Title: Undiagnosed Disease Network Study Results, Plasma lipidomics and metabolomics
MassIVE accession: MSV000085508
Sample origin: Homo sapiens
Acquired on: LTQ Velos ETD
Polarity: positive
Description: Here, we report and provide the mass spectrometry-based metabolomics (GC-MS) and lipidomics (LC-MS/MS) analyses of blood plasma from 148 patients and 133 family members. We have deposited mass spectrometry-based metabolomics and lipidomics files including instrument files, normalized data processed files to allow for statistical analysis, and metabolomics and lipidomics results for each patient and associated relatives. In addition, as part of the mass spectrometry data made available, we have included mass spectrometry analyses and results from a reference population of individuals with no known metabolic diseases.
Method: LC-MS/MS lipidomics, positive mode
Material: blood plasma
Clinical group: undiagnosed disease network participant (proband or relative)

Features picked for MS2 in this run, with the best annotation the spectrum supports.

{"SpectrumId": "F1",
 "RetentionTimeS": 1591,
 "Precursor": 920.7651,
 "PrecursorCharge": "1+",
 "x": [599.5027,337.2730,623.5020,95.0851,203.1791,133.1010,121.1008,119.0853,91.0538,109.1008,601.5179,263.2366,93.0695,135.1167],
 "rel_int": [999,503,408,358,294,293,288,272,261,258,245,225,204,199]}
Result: Lipid: TG 56:8 (C59H98O6, [M+NH4]+).
Assigned peaks: 623.5020 C41H67O4+; 601.5179 C39H69O4+; 599.5027 C39H67O4+; 337.2730 C21H37O3+; 263.2366 C18H31O+; 203.1791 C15H23+; 135.1167 C10H15+; 133.1010 C10H13+; 121.1008 C9H13+; 119.0853 C9H11+; 109.1008 C8H13+; 95.0851 C7H11+; 93.0695 C7H9+; 91.0538 C7H7+

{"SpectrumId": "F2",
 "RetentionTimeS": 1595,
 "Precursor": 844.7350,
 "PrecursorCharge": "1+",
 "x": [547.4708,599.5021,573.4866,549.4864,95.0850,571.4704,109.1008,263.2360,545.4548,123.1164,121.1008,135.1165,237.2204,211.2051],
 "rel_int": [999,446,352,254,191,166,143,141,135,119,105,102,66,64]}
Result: triacylglycerol; TG 50:4; C53H94O6; [M+NH4]+.
Assigned peaks: 599.5021 C39H67O4+; 573.4866 C37H65O4+; 571.4704 C37H63O4+; 549.4864 C35H65O4+; 547.4708 C35H63O4+; 545.4548 C35H61O4+; 263.2360 C18H31O+; 237.2204 C16H29O+; 211.2051 C14H27O+; 135.1165 C10H15+; 123.1164 C9H15+; 121.1008 C9H13+; 109.1008 C8H13+; 95.0850 C7H11+

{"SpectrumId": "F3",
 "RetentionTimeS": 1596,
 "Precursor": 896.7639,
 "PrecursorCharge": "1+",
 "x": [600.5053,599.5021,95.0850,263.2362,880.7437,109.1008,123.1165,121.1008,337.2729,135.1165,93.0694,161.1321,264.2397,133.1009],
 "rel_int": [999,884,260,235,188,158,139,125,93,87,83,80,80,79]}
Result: Lipid: TG 54:6 (C57H98O6, [M+NH4]+).
Assigned peaks: 599.5021 C39H67O4+; 337.2729 C21H37O3+; 263.2362 C18H31O+; 161.1321 C12H17+; 135.1165 C10H15+; 133.1009 C10H13+; 123.1165 C9H15+; 121.1008 C9H13+; 109.1008 C8H13+; 95.0850 C7H11+; 93.0694 C7H9+

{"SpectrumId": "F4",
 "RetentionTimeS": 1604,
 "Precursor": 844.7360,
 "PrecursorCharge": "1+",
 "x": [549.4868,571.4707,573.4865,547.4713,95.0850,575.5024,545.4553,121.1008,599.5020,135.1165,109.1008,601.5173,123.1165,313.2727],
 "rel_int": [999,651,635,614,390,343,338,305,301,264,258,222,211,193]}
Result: Lipid: TG 50:4 (C53H94O6, [M+NH4]+).
Assigned peaks: 601.5173 C39H69O4+; 599.5020 C39H67O4+; 575.5024 C37H67O4+; 573.4865 C37H65O4+; 571.4707 C37H63O4+; 549.4868 C35H65O4+; 547.4713 C35H63O4+; 545.4553 C35H61O4+; 313.2727 C19H37O3+; 135.1165 C10H15+; 123.1165 C9H15+; 121.1008 C9H13+; 109.1008 C8H13+; 95.0850 C7H11+

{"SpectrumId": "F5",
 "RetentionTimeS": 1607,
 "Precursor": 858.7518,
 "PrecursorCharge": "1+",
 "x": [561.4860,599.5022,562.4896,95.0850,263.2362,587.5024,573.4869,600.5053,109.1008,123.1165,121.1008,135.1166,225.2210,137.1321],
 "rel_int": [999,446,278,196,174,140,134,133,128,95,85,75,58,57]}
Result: triacylglycerol; TG 51:4; C54H96O6; [M+NH4]+. Sum composition; the individual chains are not resolved.
Assigned peaks: 599.5022 C39H67O4+; 587.5024 C38H67O4+; 573.4869 C37H65O4+; 561.4860 C36H65O4+; 263.2362 C18H31O+; 225.2210 C15H29O+; 137.1321 C10H17+; 135.1166 C10H15+; 123.1165 C9H15+; 121.1008 C9H13+; 109.1008 C8H13+; 95.0850 C7H11+

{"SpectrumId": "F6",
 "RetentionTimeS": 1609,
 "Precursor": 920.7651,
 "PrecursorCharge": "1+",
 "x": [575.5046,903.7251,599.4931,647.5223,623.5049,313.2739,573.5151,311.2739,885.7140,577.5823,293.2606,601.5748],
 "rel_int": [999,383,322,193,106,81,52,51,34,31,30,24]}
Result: Ion formula C59H102NO6+; adduct and structure open. Class: Glycerolipids. Confidence 1.00.
Assigned peaks: 647.5223 C40H71O6+; 575.5046 C40H65NO+•; 313.2739 C19H37O3+; 311.2739 C23H35+

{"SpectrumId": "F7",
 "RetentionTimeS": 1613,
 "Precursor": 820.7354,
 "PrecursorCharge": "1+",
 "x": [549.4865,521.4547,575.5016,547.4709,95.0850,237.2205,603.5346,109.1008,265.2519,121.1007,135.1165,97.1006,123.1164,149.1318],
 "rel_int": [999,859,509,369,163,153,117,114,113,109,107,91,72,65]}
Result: Lipid: TG 48:2 (C51H94O6, [M+NH4]+).
Assigned peaks: 603.5346 C39H71O4+; 575.5016 C37H67O4+; 549.4865 C35H65O4+; 547.4709 C35H63O4+; 521.4547 C33H61O4+; 265.2519 C18H33O+; 237.2205 C16H29O+; 149.1318 C11H17+; 135.1165 C10H15+; 123.1164 C9H15+; 121.1007 C9H13+; 109.1008 C8H13+; 97.1006 C7H13+; 95.0850 C7H11+

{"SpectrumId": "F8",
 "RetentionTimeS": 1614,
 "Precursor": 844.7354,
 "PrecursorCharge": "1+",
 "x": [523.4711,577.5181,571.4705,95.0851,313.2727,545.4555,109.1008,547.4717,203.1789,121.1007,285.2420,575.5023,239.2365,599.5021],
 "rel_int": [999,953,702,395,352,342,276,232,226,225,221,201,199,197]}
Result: Level 3: TG 50:4 | C53H94O6 | [M+NH4]+.
Assigned peaks: 599.5021 C39H67O4+; 577.5181 C37H69O4+; 575.5023 C37H67O4+; 571.4705 C37H63O4+; 547.4717 C35H63O4+; 545.4555 C35H61O4+; 523.4711 C33H63O4+; 313.2727 C19H37O3+; 285.2420 C17H33O3+; 239.2365 C16H31O+; 203.1789 C15H23+; 121.1007 C9H13+; 109.1008 C8H13+; 95.0851 C7H11+

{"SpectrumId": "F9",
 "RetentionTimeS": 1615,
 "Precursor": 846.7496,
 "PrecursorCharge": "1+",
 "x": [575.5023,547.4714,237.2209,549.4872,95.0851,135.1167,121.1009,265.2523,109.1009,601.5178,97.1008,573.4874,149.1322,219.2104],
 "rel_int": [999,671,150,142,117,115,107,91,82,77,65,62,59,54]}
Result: Level 3: TG 50:3 | C53H96O6 | [M+NH4]+.
Assigned peaks: 601.5178 C39H69O4+; 575.5023 C37H67O4+; 573.4874 C37H65O4+; 549.4872 C35H65O4+; 547.4714 C35H63O4+; 265.2523 C18H33O+; 237.2209 C16H29O+; 219.2104 C16H27+; 149.1322 C11H17+; 135.1167 C10H15+; 121.1009 C9H13+; 109.1009 C8H13+; 97.1008 C7H13+; 95.0851 C7H11+

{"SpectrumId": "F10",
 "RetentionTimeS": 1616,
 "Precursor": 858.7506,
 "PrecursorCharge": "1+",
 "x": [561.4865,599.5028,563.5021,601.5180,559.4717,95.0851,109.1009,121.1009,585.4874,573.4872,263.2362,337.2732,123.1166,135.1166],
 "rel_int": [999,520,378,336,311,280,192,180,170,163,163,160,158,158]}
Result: triacylglycerol; TG 51:4; C54H96O6; [M+NH4]+.
Assigned peaks: 601.5180 C39H69O4+; 599.5028 C39H67O4+; 585.4874 C38H65O4+; 573.4872 C37H65O4+; 563.5021 C36H67O4+; 561.4865 C36H65O4+; 559.4717 C36H63O4+; 337.2732 C21H37O3+; 263.2362 C18H31O+; 135.1166 C10H15+; 123.1166 C9H15+; 121.1009 C9H13+; 109.1009 C8H13+; 95.0851 C7H11+

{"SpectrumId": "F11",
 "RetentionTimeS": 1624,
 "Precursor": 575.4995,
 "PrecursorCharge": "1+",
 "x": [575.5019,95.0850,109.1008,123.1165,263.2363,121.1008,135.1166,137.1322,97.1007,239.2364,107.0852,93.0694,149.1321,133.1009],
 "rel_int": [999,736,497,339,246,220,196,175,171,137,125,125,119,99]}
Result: C37H67O4+; most likely C37H68O5 as [M+H-H2O]+. No structure assigned. Confidence 0.95.
Assigned peaks: 575.5019 C37H67O4+ (precursor); 263.2363 C18H31O+; 239.2364 C16H31O+; 149.1321 C11H17+; 137.1322 C10H17+; 135.1166 C10H15+; 133.1009 C10H13+; 123.1165 C9H15+; 121.1008 C9H13+; 109.1008 C8H13+; 107.0852 C8H11+; 97.1007 C7H13+; 95.0850 C7H11+; 93.0694 C7H9+

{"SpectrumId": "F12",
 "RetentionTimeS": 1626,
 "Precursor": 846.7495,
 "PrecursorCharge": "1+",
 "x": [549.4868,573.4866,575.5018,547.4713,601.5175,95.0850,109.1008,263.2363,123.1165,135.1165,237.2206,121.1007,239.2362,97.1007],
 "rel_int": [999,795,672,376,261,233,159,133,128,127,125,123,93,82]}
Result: Level 3: TG 50:3 | C53H96O6 | [M+NH4]+.
Assigned peaks: 601.5175 C39H69O4+; 575.5018 C37H67O4+; 573.4866 C37H65O4+; 549.4868 C35H65O4+; 547.4713 C35H63O4+; 263.2363 C18H31O+; 239.2362 C16H31O+; 237.2206 C16H29O+; 135.1165 C10H15+; 123.1165 C9H15+; 121.1007 C9H13+; 109.1008 C8H13+; 97.1007 C7H13+; 95.0850 C7H11+

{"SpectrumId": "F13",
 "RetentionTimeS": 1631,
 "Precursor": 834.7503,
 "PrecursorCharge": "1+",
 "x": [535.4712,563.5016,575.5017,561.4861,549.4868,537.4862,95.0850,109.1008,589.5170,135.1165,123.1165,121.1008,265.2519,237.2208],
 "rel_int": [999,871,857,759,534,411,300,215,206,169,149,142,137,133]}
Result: Lipid: TG 49:2 (C52H96O6, [M+NH4]+).
Assigned peaks: 589.5170 C38H69O4+; 575.5017 C37H67O4+; 563.5016 C36H67O4+; 561.4861 C36H65O4+; 549.4868 C35H65O4+; 537.4862 C34H65O4+; 535.4712 C34H63O4+; 265.2519 C18H33O+; 237.2208 C16H29O+; 135.1165 C10H15+; 123.1165 C9H15+; 121.1008 C9H13+; 109.1008 C8H13+; 95.0850 C7H11+

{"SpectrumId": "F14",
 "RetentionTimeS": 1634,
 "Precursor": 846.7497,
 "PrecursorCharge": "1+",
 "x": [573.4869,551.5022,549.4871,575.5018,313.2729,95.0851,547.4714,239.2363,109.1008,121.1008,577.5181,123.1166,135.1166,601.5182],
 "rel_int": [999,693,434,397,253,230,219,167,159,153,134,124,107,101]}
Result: Lipid: TG 50:3 (C53H96O6, [M+NH4]+).
Assigned peaks: 601.5182 C39H69O4+; 577.5181 C37H69O4+; 575.5018 C37H67O4+; 573.4869 C37H65O4+; 551.5022 C35H67O4+; 549.4871 C35H65O4+; 547.4714 C35H63O4+; 313.2729 C19H37O3+; 239.2363 C16H31O+; 135.1166 C10H15+; 123.1166 C9H15+; 121.1008 C9H13+; 109.1008 C8H13+; 95.0851 C7H11+

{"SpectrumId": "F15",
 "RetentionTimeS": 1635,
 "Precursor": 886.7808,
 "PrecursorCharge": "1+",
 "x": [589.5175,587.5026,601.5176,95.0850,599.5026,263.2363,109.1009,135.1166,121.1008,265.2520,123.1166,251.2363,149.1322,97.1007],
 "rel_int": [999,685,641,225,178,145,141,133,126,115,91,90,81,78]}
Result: triacylglycerol; TG 53:4; C56H100O6; [M+NH4]+.
Assigned peaks: 601.5176 C39H69O4+; 599.5026 C39H67O4+; 589.5175 C38H69O4+; 587.5026 C38H67O4+; 265.2520 C18H33O+; 263.2363 C18H31O+; 251.2363 C17H31O+; 149.1322 C11H17+; 135.1166 C10H15+; 123.1166 C9H15+; 121.1008 C9H13+; 109.1009 C8H13+; 97.1007 C7H13+; 95.0850 C7H11+

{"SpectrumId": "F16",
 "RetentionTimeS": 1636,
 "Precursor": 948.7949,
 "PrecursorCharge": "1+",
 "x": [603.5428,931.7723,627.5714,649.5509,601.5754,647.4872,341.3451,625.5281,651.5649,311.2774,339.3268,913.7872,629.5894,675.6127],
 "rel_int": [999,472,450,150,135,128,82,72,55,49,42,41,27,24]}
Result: Ion formula C61H106NO6+; adduct and structure open. Class: Glycerolipids. Confidence 1.00.
Assigned peaks: 931.7723 C61H103O6+; 649.5509 C44H73O3+; 647.4872 C42H65NO4+•; 627.5714 C42H75O3+; 601.5754 C37H77O5+

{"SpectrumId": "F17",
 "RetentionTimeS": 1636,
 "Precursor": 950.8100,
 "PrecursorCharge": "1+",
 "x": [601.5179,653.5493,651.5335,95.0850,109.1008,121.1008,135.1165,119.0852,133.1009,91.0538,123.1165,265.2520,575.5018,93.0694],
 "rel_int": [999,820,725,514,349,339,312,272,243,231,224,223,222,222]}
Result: triacylglycerol; TG 58:7; C61H104O6; [M+NH4]+.
Assigned peaks: 653.5493 C43H73O4+; 651.5335 C43H71O4+; 601.5179 C39H69O4+; 575.5018 C37H67O4+; 265.2520 C18H33O+; 135.1165 C10H15+; 133.1009 C10H13+; 123.1165 C9H15+; 121.1008 C9H13+; 119.0852 C9H11+; 109.1008 C8H13+; 95.0850 C7H11+; 93.0694 C7H9+; 91.0538 C7H7+

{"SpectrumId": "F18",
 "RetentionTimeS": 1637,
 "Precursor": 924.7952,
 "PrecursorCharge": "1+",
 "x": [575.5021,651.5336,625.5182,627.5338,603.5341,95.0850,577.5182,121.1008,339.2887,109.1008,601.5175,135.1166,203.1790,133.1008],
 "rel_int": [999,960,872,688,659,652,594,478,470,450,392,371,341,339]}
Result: [M+NH4]+ of TG 56:6, C59H102O6 (rule-based lipid annotation).
Assigned peaks: 651.5336 C43H71O4+; 627.5338 C41H71O4+; 625.5182 C41H69O4+; 603.5341 C39H71O4+; 601.5175 C39H69O4+; 577.5182 C37H69O4+; 575.5021 C37H67O4+; 339.2887 C21H39O3+; 203.1790 C15H23+; 135.1166 C10H15+; 133.1008 C10H13+; 121.1008 C9H13+; 109.1008 C8H13+; 95.0850 C7H11+

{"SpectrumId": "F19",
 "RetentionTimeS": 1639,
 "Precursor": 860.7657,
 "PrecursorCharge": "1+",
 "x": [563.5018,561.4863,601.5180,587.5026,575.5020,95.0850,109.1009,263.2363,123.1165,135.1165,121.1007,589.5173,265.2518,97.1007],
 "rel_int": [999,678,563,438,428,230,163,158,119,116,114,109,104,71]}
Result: triacylglycerol; TG 51:3; C54H98O6; [M+NH4]+.
Assigned peaks: 601.5180 C39H69O4+; 589.5173 C38H69O4+; 587.5026 C38H67O4+; 575.5020 C37H67O4+; 563.5018 C36H67O4+; 561.4863 C36H65O4+; 265.2518 C18H33O+; 263.2363 C18H31O+; 135.1165 C10H15+; 123.1165 C9H15+; 121.1007 C9H13+; 109.1009 C8H13+; 97.1007 C7H13+; 95.0850 C7H11+

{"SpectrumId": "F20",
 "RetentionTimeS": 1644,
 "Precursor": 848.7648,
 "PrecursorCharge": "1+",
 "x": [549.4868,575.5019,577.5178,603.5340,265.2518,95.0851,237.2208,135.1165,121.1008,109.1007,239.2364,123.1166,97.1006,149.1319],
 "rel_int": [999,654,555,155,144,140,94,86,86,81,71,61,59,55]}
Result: triacylglycerol; TG 50:2; C53H98O6; [M+NH4]+.
Assigned peaks: 603.5340 C39H71O4+; 577.5178 C37H69O4+; 575.5019 C37H67O4+; 549.4868 C35H65O4+; 265.2518 C18H33O+; 239.2364 C16H31O+; 237.2208 C16H29O+; 149.1319 C11H17+; 135.1165 C10H15+; 123.1166 C9H15+; 121.1008 C9H13+; 109.1007 C8H13+; 97.1006 C7H13+; 95.0851 C7H11+

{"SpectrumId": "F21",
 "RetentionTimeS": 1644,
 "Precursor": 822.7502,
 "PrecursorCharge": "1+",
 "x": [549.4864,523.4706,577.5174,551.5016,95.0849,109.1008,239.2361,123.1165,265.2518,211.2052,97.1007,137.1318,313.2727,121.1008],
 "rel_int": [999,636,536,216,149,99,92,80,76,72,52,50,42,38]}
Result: triacylglycerol; TG 48:1; C51H96O6; [M+NH4]+.
Assigned peaks: 577.5174 C37H69O4+; 551.5016 C35H67O4+; 549.4864 C35H65O4+; 523.4706 C33H63O4+; 313.2727 C19H37O3+; 265.2518 C18H33O+; 239.2361 C16H31O+; 211.2052 C14H27O+; 137.1318 C10H17+; 123.1165 C9H15+; 109.1008 C8H13+; 97.1007 C7H13+; 95.0849 C7H11+

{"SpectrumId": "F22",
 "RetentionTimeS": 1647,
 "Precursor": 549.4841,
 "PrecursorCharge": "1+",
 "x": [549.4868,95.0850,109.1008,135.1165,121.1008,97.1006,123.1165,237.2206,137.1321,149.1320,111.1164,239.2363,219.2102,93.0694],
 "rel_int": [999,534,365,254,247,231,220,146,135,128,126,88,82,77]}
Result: Ion formula C35H65O4+; adduct and structure open. Class: Glycerolipids. Confidence 0.99.
Assigned peaks: 549.4868 C35H65O4+ (precursor); 239.2363 C16H31O+; 237.2206 C16H29O+; 219.2102 C16H27+; 149.1320 C11H17+; 137.1321 C10H17+; 135.1165 C10H15+; 123.1165 C9H15+; 121.1008 C9H13+; 111.1164 C8H15+; 109.1008 C8H13+; 97.1006 C7H13+; 95.0850 C7H11+; 93.0694 C7H9+

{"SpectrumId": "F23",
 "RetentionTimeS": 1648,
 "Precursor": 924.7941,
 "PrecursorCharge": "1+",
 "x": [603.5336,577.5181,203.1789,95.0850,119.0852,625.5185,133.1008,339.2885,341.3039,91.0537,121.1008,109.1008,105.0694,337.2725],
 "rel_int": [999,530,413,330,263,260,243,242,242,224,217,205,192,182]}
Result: Lipid: TG 56:6 (C59H102O6, [M+NH4]+).
Assigned peaks: 625.5185 C41H69O4+; 603.5336 C39H71O4+; 577.5181 C37H69O4+; 341.3039 C21H41O3+; 339.2885 C21H39O3+; 337.2725 C21H37O3+; 203.1789 C15H23+; 133.1008 C10H13+; 121.1008 C9H13+; 119.0852 C9H11+; 109.1008 C8H13+; 105.0694 C8H9+; 95.0850 C7H11+; 91.0537 C7H7+

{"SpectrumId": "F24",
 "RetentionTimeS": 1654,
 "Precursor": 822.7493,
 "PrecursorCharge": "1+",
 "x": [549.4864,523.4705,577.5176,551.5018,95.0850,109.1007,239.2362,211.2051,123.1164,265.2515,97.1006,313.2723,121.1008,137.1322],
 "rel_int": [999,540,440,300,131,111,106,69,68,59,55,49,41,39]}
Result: triacylglycerol; TG 48:1; C51H96O6; [M+NH4]+. Only the total of carbons and double bonds is known.
Assigned peaks: 577.5176 C37H69O4+; 551.5018 C35H67O4+; 549.4864 C35H65O4+; 523.4705 C33H63O4+; 313.2723 C19H37O3+; 265.2515 C18H33O+; 239.2362 C16H31O+; 211.2051 C14H27O+; 123.1164 C9H15+; 121.1008 C9H13+; 109.1007 C8H13+; 97.1006 C7H13+; 95.0850 C7H11+

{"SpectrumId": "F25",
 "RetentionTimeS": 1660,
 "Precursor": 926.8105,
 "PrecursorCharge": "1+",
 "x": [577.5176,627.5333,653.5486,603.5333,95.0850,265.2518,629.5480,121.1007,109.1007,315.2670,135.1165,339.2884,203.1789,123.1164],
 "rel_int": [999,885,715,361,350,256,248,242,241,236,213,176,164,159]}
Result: Level 3: TG 56:5 | C59H104O6 | [M+NH4]+.
Assigned peaks: 653.5486 C43H73O4+; 629.5480 C41H73O4+; 627.5333 C41H71O4+; 603.5333 C39H71O4+; 577.5176 C37H69O4+; 339.2884 C21H39O3+; 315.2670 C22H35O+; 265.2518 C18H33O+; 203.1789 C15H23+; 135.1165 C10H15+; 123.1164 C9H15+; 121.1007 C9H13+; 109.1007 C8H13+; 95.0850 C7H11+

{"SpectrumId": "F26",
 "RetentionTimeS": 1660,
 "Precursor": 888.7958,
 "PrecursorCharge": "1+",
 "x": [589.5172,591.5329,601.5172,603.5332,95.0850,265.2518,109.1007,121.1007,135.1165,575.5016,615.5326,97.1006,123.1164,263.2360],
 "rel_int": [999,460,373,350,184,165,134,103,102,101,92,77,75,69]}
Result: Level 3: TG 53:3 | C56H102O6 | [M+NH4]+.
Assigned peaks: 615.5326 C40H71O4+; 603.5332 C39H71O4+; 601.5172 C39H69O4+; 591.5329 C38H71O4+; 589.5172 C38H69O4+; 575.5016 C37H67O4+; 265.2518 C18H33O+; 263.2360 C18H31O+; 135.1165 C10H15+; 123.1164 C9H15+; 121.1007 C9H13+; 109.1007 C8H13+; 97.1006 C7H13+; 95.0850 C7H11+

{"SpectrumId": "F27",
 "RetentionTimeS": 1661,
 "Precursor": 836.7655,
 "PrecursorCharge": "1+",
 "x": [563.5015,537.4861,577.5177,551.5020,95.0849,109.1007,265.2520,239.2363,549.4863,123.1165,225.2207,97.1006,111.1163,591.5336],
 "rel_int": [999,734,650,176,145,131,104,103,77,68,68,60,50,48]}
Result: triacylglycerol; TG 49:1; C52H98O6; [M+NH4]+.
Assigned peaks: 591.5336 C38H71O4+; 577.5177 C37H69O4+; 563.5015 C36H67O4+; 551.5020 C35H67O4+; 549.4863 C35H65O4+; 537.4861 C34H65O4+; 265.2520 C18H33O+; 239.2363 C16H31O+; 225.2207 C15H29O+; 123.1165 C9H15+; 111.1163 C8H15+; 109.1007 C8H13+; 97.1006 C7H13+; 95.0849 C7H11+

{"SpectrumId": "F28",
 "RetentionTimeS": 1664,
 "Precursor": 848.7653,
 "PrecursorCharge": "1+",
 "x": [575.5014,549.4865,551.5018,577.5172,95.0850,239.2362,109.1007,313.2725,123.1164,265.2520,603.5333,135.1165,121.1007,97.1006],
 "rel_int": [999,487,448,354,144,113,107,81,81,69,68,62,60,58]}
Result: [M+NH4]+ of TG 50:2, C53H98O6 (rule-based lipid annotation). Only the total of carbons and double bonds is known.
Assigned peaks: 603.5333 C39H71O4+; 577.5172 C37H69O4+; 575.5014 C37H67O4+; 551.5018 C35H67O4+; 549.4865 C35H65O4+; 313.2725 C19H37O3+; 265.2520 C18H33O+; 239.2362 C16H31O+; 135.1165 C10H15+; 123.1164 C9H15+; 121.1007 C9H13+; 109.1007 C8H13+; 97.1006 C7H13+; 95.0850 C7H11+

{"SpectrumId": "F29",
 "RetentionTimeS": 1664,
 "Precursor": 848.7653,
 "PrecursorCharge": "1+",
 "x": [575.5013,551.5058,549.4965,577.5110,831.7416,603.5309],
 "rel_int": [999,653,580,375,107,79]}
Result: triacylglycerol; TG 50:2; C53H98O6; [M+NH4]+.
Assigned peaks: 831.7416 C53H99O6+; 603.5309 C39H71O4+; 575.5013 C37H67O4+

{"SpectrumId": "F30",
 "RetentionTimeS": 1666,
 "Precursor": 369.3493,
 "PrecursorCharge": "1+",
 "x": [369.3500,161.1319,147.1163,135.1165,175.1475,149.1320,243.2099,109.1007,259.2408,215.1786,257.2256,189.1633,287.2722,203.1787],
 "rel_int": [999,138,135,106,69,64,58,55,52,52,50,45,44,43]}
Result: Ion formula C27H45+; adduct and structure open. Class: Steroids and steroid derivatives. Confidence 1.00.
Assigned peaks: 369.3500 C27H45+ (precursor); 287.2722 C21H35+; 259.2408 C19H31+; 257.2256 C19H29+; 243.2099 C18H27+; 215.1786 C16H23+; 203.1787 C15H23+; 189.1633 C14H21+; 175.1475 C13H19+; 161.1319 C12H17+; 149.1320 C11H17+; 147.1163 C11H15+; 135.1165 C10H15+; 109.1007 C8H13+

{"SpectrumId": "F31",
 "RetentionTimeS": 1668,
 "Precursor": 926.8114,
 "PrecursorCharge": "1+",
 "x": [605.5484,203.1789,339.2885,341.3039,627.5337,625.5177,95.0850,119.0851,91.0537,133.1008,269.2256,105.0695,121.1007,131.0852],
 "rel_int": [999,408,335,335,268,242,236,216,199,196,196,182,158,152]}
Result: Level 3: TG 56:5 | C59H104O6 | [M+NH4]+. Sum composition; the individual chains are not resolved.
Assigned peaks: 627.5337 C41H71O4+; 625.5177 C41H69O4+; 605.5484 C39H73O4+; 341.3039 C21H41O3+; 339.2885 C21H39O3+; 269.2256 C20H29+; 203.1789 C15H23+; 133.1008 C10H13+; 131.0852 C10H11+; 121.1007 C9H13+; 119.0851 C9H11+; 105.0695 C8H9+; 95.0850 C7H11+; 91.0537 C7H7+

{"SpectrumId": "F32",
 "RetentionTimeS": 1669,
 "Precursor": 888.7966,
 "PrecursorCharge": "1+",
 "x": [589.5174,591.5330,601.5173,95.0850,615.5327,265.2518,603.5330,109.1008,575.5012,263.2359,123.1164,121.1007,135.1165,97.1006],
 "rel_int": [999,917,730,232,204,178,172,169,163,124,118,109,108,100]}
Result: triacylglycerol; TG 53:3; C56H102O6; [M+NH4]+.
Assigned peaks: 615.5327 C40H71O4+; 603.5330 C39H71O4+; 601.5173 C39H69O4+; 591.5330 C38H71O4+; 589.5174 C38H69O4+; 575.5012 C37H67O4+; 265.2518 C18H33O+; 263.2359 C18H31O+; 135.1165 C10H15+; 123.1164 C9H15+; 121.1007 C9H13+; 109.1008 C8H13+; 97.1006 C7H13+; 95.0850 C7H11+

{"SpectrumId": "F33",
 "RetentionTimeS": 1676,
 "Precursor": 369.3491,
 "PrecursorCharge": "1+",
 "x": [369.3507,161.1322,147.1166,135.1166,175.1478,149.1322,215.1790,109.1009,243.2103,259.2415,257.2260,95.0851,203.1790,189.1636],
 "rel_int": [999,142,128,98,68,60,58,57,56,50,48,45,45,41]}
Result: Ion formula C27H45+; adduct and structure open. Class: Steroids and steroid derivatives. Confidence 1.00.
Assigned peaks: 369.3507 C27H45+ (precursor); 259.2415 C19H31+; 257.2260 C19H29+; 243.2103 C18H27+; 215.1790 C16H23+; 203.1790 C15H23+; 189.1636 C14H21+; 175.1478 C13H19+; 161.1322 C12H17+; 149.1322 C11H17+; 147.1166 C11H15+; 135.1166 C10H15+; 109.1009 C8H13+; 95.0851 C7H11+
